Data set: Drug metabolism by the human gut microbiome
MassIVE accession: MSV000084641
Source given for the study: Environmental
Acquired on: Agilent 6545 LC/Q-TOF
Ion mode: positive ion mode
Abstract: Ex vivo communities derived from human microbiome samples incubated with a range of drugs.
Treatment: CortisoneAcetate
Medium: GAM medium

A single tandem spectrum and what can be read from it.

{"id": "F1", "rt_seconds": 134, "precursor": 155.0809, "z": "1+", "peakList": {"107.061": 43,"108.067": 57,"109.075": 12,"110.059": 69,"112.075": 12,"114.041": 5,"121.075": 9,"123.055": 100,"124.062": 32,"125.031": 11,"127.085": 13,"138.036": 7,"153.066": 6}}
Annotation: Main product ions: 127.085 C6H11N2O+, 123.055 C6H7N2O+, 110.059 C6H8NO+, 107.061 C6H7N2+. C7H11N2O2+; most likely C7H10N2O2 as [M+H]+. No structure assigned. Confidence 0.92.
Candidates for C7H10N2O2 [M+H]+, with the chance of each: 5-(methoxymethyl)-2-methyl-1-oxidopyrazin-1-ium, COCc1c[n+]([O-])c(C)cn1 (15%); none of these (85%)
